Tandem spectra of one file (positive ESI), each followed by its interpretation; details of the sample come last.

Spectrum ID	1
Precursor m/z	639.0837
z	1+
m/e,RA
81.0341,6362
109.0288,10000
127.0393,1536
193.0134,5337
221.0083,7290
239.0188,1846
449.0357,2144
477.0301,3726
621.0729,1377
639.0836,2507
The ion is best explained as C26H23O19+. Observed at 1.9 min.
Peak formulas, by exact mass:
639.0836: C26H23O19+ (precursor)
621.0729: C26H21O18+ loss of H2O
477.0301: C20H13O14+
449.0357: C19H13O13+
239.0188: C10H7O7+
193.0134: C9H5O5+
127.0393: C6H7O3+
109.0288: C6H5O2+
81.0341: C5H5O+

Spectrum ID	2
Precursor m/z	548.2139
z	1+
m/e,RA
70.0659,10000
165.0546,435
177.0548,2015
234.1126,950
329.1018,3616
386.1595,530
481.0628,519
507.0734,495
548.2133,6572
Likely formula C27H33NO11 ([M+H]+, ion C27H34NO11+). Observed at 1.9 min.
Peak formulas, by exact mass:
548.2133: C27H34NO11+ (precursor)
386.1595: C21H24NO6+
329.1018: C18H17O6+
234.1126: C13H16NO3+
177.0548: C10H9O3+
165.0546: C9H9O3+
70.0659: C4H8N+

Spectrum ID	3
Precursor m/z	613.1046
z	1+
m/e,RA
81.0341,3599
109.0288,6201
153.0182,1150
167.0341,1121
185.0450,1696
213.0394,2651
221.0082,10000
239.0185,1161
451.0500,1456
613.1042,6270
Ion formula probably C25H25O18+. Observed at 1.9 min.
Peak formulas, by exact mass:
613.1042: C25H25O18+ (precursor)
451.0500: C19H15O13+
239.0185: C10H7O7+
213.0394: C9H9O6+
185.0450: C8H9O5+
167.0341: C8H7O4+
153.0182: C7H5O4+
109.0288: C6H5O2+
81.0341: C5H5O+

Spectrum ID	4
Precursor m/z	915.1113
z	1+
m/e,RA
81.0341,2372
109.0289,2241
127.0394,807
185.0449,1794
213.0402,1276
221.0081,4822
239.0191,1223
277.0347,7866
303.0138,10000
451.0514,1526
Ion formula C39H31O26+; adduct and structure open. Observed at 2.0 min.
Peak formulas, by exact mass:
451.0514: C19H15O13+
277.0347: C13H9O7+
239.0191: C10H7O7+
213.0402: C9H9O6+
185.0449: C8H9O5+
127.0394: C6H7O3+
109.0289: C6H5O2+
81.0341: C5H5O+

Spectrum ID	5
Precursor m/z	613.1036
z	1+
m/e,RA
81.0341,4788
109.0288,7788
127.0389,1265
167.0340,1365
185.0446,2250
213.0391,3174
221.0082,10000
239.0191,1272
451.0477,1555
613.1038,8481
Ion formula probably C25H25O18+. Observed at 3.4 min.
Peak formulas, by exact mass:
613.1038: C25H25O18+ (precursor)
239.0191: C10H7O7+
213.0391: C9H9O6+
185.0446: C8H9O5+
167.0340: C8H7O4+
127.0389: C6H7O3+
109.0288: C6H5O2+
81.0341: C5H5O+

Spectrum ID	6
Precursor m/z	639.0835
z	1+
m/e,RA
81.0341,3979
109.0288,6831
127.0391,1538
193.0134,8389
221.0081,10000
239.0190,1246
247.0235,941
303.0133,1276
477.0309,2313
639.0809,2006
Precursor ion composition C26H23O19+; no structure assigned. Observed at 3.5 min.
Peak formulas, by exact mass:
639.0809: C26H23O19+ (precursor)
477.0309: C20H13O14+
247.0235: C12H7O6+
239.0190: C10H7O7+
193.0134: C9H5O5+
127.0391: C6H7O3+
109.0288: C6H5O2+
81.0341: C5H5O+

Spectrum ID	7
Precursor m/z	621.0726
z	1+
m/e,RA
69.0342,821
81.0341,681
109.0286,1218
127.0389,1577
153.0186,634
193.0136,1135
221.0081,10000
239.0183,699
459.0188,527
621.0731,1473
Ion formula probably C26H21O18+. Observed at 3.5 min.
Peak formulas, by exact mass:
621.0731: C26H21O18+ (precursor)
459.0188: C20H11O13+
239.0183: C10H7O7+
193.0136: C9H5O5+
153.0186: C7H5O4+
127.0389: C6H7O3+
109.0286: C6H5O2+
81.0341: C5H5O+
69.0342: C4H5O+

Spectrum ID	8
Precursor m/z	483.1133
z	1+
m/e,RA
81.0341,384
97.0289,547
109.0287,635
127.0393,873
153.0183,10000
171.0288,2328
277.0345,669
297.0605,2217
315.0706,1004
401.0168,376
Likely formula C21H22O13 ([M+H]+, ion C21H23O13+). Observed at 3.6 min.
Peak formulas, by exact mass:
315.0706: C13H15O9+
297.0605: C13H13O8+
277.0345: C13H9O7+
171.0288: C7H7O5+
153.0183: C7H5O4+
127.0393: C6H7O3+
109.0287: C6H5O2+
97.0289: C5H5O2+

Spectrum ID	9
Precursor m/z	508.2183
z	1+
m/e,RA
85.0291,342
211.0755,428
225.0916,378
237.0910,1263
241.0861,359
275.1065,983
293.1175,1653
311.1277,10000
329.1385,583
Likely formula C25H30O10 ([M+NH4]+, ion C25H34NO10+). Observed at 3.6 min.
Peak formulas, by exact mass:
329.1385: C19H21O5+
311.1277: C19H19O4+
275.1065: C19H15O2+
237.0910: C16H13O2+
211.0755: C14H11O2+

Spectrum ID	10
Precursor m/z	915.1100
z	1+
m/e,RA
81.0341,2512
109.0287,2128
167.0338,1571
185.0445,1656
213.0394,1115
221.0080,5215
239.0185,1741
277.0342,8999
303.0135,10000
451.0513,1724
Ion formula C39H31O26+; adduct and structure open. Observed at 3.6 min.
Peak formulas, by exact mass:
451.0513: C19H15O13+
277.0342: C13H9O7+
239.0185: C10H7O7+
213.0394: C9H9O6+
185.0445: C8H9O5+
167.0338: C8H7O4+
109.0287: C6H5O2+
81.0341: C5H5O+

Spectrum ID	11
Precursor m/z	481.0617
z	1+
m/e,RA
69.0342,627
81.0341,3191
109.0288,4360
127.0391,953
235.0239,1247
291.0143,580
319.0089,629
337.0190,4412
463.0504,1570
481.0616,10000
Ion formula C20H17O14+; adduct and structure open. Likely class: Tannins. Observed at 3.8 min.
Peak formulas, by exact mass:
481.0616: C20H17O14+ (precursor)
463.0504: C20H15O13+ loss of H2O
337.0190: C14H9O10+
291.0143: C13H7O8+
235.0239: C11H7O6+
127.0391: C6H7O3+
109.0288: C6H5O2+
81.0341: C5H5O+
69.0342: C4H5O+

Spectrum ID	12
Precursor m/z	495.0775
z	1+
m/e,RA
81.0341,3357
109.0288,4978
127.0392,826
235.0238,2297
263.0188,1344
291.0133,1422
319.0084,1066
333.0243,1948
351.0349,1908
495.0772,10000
Ion formula C21H19O14+; adduct and structure open. Observed at 4.0 min.
Peak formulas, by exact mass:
495.0772: C21H19O14+ (precursor)
351.0349: C15H11O10+
333.0243: C15H9O9+
291.0133: C13H7O8+
263.0188: C12H7O7+
235.0238: C11H7O6+
127.0392: C6H7O3+
109.0288: C6H5O2+
81.0341: C5H5O+

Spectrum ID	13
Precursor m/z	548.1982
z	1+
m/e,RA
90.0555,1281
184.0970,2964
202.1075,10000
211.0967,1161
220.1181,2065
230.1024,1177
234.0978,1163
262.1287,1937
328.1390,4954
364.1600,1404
Ion formula C23H34NO14+; adduct and structure open. Observed at 4.1 min.
Peak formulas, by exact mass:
364.1600: C15H26NO9+
328.1390: C15H22NO7+
262.1287: C11H20NO6+
234.0978: C9H16NO6+
230.1024: C10H16NO5+
220.1181: C9H18NO5+
211.0967: C11H15O4+
202.1075: C9H16NO4+
184.0970: C9H14NO3+
90.0555: C3H8NO2+

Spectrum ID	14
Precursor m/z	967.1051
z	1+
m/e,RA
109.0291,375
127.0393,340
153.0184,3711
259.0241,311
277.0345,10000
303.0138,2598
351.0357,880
Ion formula C42H31O27+; adduct and structure open. Observed at 4.5 min.
Peak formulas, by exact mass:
351.0357: C15H11O10+
277.0345: C13H9O7+
153.0184: C7H5O4+

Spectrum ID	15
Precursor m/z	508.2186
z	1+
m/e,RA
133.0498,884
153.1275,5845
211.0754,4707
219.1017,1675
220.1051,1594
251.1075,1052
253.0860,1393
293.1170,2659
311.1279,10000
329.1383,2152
Likely formula C25H30O10 ([M+NH4]+, ion C25H34NO10+). Observed at 4.5 min.
Peak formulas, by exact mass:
329.1383: C19H21O5+
311.1279: C19H19O4+
253.0860: C16H13O3+
251.1075: C17H15O2+
219.1017: C13H15O3+
211.0754: C14H11O2+
153.1275: C10H17O+
133.0498: C5H9O4+

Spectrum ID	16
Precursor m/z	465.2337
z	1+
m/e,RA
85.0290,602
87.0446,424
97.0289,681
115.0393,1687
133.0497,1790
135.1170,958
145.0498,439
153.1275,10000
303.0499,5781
Ion formula C21H37O11+; adduct and structure open. Observed at 4.5 min.
Peak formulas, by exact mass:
153.1275: C10H17O+
145.0498: C6H9O4+
135.1170: C10H15+
133.0497: C5H9O4+
115.0393: C5H7O3+
97.0289: C5H5O2+
87.0446: C4H7O2+
85.0290: C4H5O2+

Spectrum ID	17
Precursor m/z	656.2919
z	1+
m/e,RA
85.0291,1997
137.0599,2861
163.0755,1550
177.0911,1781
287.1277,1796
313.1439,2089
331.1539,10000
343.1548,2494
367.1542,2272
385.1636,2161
Likely formula C31H42O14 ([M+NH4]+, ion C31H46NO14+). Observed at 4.6 min.
Peak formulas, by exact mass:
385.1636: C22H25O6+
343.1548: C20H23O5+
331.1539: C19H23O5+
313.1439: C19H21O4+
287.1277: C17H19O4+
177.0911: C11H13O2+
163.0755: C10H11O2+
137.0599: C8H9O2+
85.0291: C4H5O2+

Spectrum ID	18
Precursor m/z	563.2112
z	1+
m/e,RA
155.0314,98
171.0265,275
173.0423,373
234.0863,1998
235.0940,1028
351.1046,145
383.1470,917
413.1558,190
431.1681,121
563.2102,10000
Likely formula C26H36O12 ([M+Na]+, ion C26H36NaO12+). Observed at 4.6 min.
Ranked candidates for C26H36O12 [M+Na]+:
COc1cc(C(OC2OCC(O)C(O)C2O)C(CO)Oc2c(OC)cc(CCCO)cc2OC)ccc1O (in silico) 0.15
something else 0.85
Peak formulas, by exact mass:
563.2102: C26H36NaO12+ (precursor)
431.1681: C21H28NaO8+
413.1558: C21H26NaO7+
383.1470: C20H24NaO6+
351.1046: C15H20NaO8+
235.0940: C11H16NaO4+
234.0863: C11H15NaO4+•
173.0423: C5H10NaO5+
171.0265: C5H8NaO5+
155.0314: C5H8NaO4+

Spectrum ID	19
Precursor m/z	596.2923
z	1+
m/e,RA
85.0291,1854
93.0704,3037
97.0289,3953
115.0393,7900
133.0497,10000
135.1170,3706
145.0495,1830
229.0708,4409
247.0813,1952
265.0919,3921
Likely formula C26H42O14 ([M+NH4]+, ion C26H46NO14+). Observed at 4.9 min.
Peak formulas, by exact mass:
265.0919: C10H17O8+
247.0813: C10H15O7+
229.0708: C10H13O6+
145.0495: C6H9O4+
135.1170: C10H15+
133.0497: C5H9O4+
115.0393: C5H7O3+
97.0289: C5H5O2+
93.0704: C7H9+
85.0291: C4H5O2+

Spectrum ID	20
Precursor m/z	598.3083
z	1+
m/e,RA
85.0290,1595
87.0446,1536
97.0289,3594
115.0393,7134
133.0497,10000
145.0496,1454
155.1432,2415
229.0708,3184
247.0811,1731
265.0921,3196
Likely formula C26H44O14 ([M+NH4]+, ion C26H48NO14+). Likely class: Prenol lipids. Observed at 5.0 min.
Peak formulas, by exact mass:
265.0921: C10H17O8+
247.0811: C10H15O7+
229.0708: C10H13O6+
155.1432: C10H19O+
145.0496: C6H9O4+
133.0497: C5H9O4+
115.0393: C5H7O3+
97.0289: C5H5O2+
87.0446: C4H7O2+
85.0290: C4H5O2+

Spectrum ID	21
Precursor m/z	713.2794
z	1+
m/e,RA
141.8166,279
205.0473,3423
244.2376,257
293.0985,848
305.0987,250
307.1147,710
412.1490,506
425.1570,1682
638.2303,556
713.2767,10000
Likely formula C35H46O14 ([M+Na]+, ion C35H46NaO14+). Observed at 5.1 min.
Peak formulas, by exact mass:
713.2767: C35H46NaO14+ (precursor)
425.1570: C22H26NaO7+
412.1490: C21H25NaO7+•
307.1147: C14H20NaO6+
305.0987: C14H18NaO6+
293.0985: C13H18NaO6+
205.0473: C9H10NaO4+

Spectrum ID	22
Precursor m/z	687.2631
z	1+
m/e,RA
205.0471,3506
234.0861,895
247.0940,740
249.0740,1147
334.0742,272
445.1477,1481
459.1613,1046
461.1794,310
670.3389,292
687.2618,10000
Likely formula C33H44O14 ([M+Na]+, ion C33H44NaO14+). Observed at 5.2 min.
Peak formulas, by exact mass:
687.2618: C33H44NaO14+ (precursor)
459.1613: C22H28NaO9+
249.0740: C11H14NaO5+
247.0940: C12H16NaO4+
234.0861: C11H15NaO4+•
205.0471: C9H10NaO4+

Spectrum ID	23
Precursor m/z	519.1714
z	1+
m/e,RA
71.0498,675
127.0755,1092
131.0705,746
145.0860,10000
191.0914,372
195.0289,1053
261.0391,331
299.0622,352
The ion is best explained as C22H31O14+. Observed at 5.2 min.
Peak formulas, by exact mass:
195.0289: C9H7O5+
145.0860: C7H13O3+
131.0705: C6H11O3+
127.0755: C7H11O2+
71.0498: C4H7O+

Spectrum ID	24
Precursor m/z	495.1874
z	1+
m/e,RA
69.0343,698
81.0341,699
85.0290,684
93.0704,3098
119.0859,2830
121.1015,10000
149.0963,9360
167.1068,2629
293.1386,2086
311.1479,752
Level 3: related to the [M+H-H2O]+ ion of cypellocarpin A, CC(C)(O)C1CC=C(C(=O)OCC2OC(Oc3cc(C(=O)O)cc(O)c3O)C(O)C(O)C2O)CC1, with +CH2 (+14.0157 Da). That gives C24H31O11+. The link is tentative. Observed at 5.3 min.
Peak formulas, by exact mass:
311.1479: C16H23O6+
293.1386: C16H21O5+
167.1068: C10H15O2+
149.0963: C10H13O+
121.1015: C9H13+
119.0859: C9H11+
93.0704: C7H9+
85.0290: C4H5O2+
81.0341: C5H5O+
69.0343: C4H5O+

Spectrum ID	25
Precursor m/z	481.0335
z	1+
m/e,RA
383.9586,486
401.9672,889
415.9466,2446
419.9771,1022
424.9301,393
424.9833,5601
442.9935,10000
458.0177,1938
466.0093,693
Unknown. Observed at 7.0 min.

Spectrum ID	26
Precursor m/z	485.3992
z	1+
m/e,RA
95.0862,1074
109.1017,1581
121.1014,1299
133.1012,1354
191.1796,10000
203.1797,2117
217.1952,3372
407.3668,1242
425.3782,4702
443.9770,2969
Likely formula C32H52O3 ([M+H]+, ion C32H53O3+). Likely class: Prenol lipids. Observed at 7.0 min.
Peak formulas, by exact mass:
425.3782: C30H49O+ loss of C2H4O2
407.3668: C30H47+ loss of C2H6O3
217.1952: C16H25+
203.1797: C15H23+
191.1796: C14H23+
133.1012: C10H13+
121.1014: C9H13+
109.1017: C8H13+
95.0862: C7H11+

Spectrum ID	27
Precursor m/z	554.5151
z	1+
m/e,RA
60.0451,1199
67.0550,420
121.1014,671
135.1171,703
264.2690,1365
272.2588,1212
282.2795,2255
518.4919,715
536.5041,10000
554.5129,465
Ion formula C34H68NO4+; adduct and structure open. Likely class: Sphingolipids. Observed at 7.4 min.
Peak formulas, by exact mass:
554.5129: C34H68NO4+ (precursor)
536.5041: C34H66NO3+ loss of H2O
518.4919: C34H64NO2+ loss of 2 H2O
282.2795: C18H36NO+
272.2588: C16H34NO2+
264.2690: C18H34N+
135.1171: C10H15+
121.1014: C9H13+
67.0550: C5H7+
60.0451: C2H6NO+

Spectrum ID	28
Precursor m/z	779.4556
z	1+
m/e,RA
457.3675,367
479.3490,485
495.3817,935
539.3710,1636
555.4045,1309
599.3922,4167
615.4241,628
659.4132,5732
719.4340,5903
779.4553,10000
Likely formula C40H68O13 ([M+Na]+, ion C40H68NaO13+). Observed at 7.8 min.
Peak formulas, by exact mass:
779.4553: C40H68NaO13+ (precursor)
719.4340: C38H64NaO11+ loss of C2H4O2
599.3922: C34H56NaO7+
539.3710: C32H52NaO5+
479.3490: C30H48NaO3+

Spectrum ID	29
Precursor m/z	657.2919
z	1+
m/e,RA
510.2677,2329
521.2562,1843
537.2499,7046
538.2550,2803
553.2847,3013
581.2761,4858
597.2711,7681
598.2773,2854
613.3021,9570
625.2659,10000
Likely formula C36H40N4O8 ([M+H]+, ion C36H41N4O8+). Observed at 7.9 min.
Peak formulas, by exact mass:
625.2659: C35H37N4O7+ loss of CH4O
613.3021: C35H41N4O6+ loss of CO2
597.2711: C34H37N4O6+ loss of C2H4O2
581.2761: C34H37N4O5+ loss of C2H4O3
553.2847: C35H39NO5+•

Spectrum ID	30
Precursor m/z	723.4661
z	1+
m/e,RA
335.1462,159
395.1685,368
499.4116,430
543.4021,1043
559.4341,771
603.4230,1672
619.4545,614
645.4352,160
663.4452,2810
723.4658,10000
Likely formula C38H68O11 ([M+Na]+, ion C38H68NaO11+). Observed at 7.9 min.
Peak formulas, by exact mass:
723.4658: C38H68NaO11+ (precursor)
663.4452: C36H64NaO9+ loss of C2H4O2
543.4021: C32H56NaO5+
499.4116: C31H56NaO3+
335.1462: C16H24NaO6+

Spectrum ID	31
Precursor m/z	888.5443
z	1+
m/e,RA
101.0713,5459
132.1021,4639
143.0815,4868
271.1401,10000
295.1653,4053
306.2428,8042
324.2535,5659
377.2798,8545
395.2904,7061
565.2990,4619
Likely formula C45H73N7O11 ([M+H]+, ion C45H74N7O11+). Observed at 8.0 min.
Peak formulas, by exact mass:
377.2798: C22H37N2O3+
324.2535: C19H34NO3+
306.2428: C19H32NO2+
143.0815: C6H11N2O2+
132.1021: C6H14NO2+
101.0713: C4H9N2O+

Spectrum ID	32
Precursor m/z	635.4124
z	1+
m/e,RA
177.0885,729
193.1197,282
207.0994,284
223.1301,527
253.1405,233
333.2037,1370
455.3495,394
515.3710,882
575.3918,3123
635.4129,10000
Likely formula C34H60O9 ([M+Na]+, ion C34H60NaO9+). Observed at 8.0 min.
Peak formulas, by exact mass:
635.4129: C34H60NaO9+ (precursor)
575.3918: C32H56NaO7+ loss of C2H4O2
455.3495: C28H48NaO3+
333.2037: C18H30NaO4+
253.1405: C12H22NaO4+
223.1301: C11H20NaO3+
207.0994: C10H16NaO3+
193.1197: C10H18NaO2+
177.0885: C9H14NaO2+

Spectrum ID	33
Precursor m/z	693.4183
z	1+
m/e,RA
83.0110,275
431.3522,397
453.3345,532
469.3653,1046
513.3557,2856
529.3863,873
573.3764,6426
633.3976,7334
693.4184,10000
Likely formula C36H62O11 ([M+Na]+, ion C36H62NaO11+). Observed at 8.3 min.
Peak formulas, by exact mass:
693.4184: C36H62NaO11+ (precursor)
633.3976: C34H58NaO9+ loss of C2H4O2
529.3863: C31H54NaO5+
513.3557: C30H50NaO5+
469.3653: C29H50NaO3+
453.3345: C28H46NaO3+

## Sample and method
Organism: Carpinus betulus
Mass spectrometer: Orbitrap Fusion
Material: stem
Setting: botanical garden, adult live plants
Project: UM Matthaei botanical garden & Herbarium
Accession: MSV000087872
